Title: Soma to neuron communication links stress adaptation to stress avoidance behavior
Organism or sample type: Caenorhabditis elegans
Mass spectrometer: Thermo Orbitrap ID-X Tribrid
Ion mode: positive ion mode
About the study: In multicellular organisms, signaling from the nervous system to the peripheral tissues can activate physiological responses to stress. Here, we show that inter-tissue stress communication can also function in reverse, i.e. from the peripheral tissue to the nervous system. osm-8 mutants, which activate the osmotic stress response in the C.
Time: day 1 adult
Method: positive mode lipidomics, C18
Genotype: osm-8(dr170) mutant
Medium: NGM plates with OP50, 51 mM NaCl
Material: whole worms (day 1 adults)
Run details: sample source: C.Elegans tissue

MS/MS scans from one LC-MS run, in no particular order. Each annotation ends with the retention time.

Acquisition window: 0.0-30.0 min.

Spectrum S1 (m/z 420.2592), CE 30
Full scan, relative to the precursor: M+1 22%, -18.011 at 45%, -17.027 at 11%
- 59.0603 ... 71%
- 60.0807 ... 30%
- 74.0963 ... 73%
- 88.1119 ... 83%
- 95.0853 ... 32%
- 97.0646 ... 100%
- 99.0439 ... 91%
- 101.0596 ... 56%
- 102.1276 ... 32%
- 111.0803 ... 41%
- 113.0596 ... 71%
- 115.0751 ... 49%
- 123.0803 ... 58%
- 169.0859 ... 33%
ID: Best ion formula, uncertain: C20H38NO8+. Confidence 0.88. tR 28.59 min.
Peaks:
  169.0859 C9H13O3+
  123.0803 C8H11O+
  115.0751 C6H11O2+
  113.0596 C6H9O2+
  111.0803 C7H11O+
  101.0596 C5H9O2+
  99.0439 C5H7O2+
  97.0646 C6H9O+
  95.0853 C7H11+

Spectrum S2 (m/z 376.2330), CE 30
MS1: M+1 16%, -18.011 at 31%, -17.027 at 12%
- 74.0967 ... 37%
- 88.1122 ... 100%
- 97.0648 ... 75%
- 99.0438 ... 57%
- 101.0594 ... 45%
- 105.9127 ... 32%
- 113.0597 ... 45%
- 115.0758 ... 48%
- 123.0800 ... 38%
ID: Best ion formula, uncertain: C18H34NO7+. Confidence 0.67. tR 28.49 min.
Peaks:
  123.0800 C8H11O+
  115.0758 C6H11O2+
  113.0597 C6H9O2+
  101.0594 C5H9O2+
  99.0438 C5H7O2+
  97.0648 C6H9O+
  88.1122 C5H14N+
  74.0967 C4H12N+

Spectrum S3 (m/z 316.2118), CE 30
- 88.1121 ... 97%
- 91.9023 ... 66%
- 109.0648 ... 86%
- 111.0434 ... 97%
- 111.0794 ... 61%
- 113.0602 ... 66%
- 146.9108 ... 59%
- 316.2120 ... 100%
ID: Composition C16H30NO5+; not identified further. Confidence 0.97. tR 28.90 min.
Peaks:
  316.2120 C16H30NO5+ (precursor)
  113.0602 C6H9O2+
  111.0794 C7H11O+
  111.0434 C6H7O2+
  109.0648 C7H9O+
  88.1121 C5H14N+

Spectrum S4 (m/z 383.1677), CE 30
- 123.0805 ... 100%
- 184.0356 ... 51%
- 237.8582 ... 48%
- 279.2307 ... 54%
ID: Composition C17H28NaO8+; not identified further. Another ion of the same compound would help confirm this. Confidence 0.91. tR 28.00 min.
Peaks:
  184.0356 C8H8O5+•
  123.0805 C8H11O+

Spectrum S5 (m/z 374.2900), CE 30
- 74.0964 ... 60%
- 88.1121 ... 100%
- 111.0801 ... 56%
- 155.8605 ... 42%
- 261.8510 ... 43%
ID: Composition C20H40NO5+; not identified further. Confidence 0.90. tR 28.08 min.
Peaks:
  111.0801 C7H11O+
  88.1121 C5H14N+
  74.0964 C4H12N+
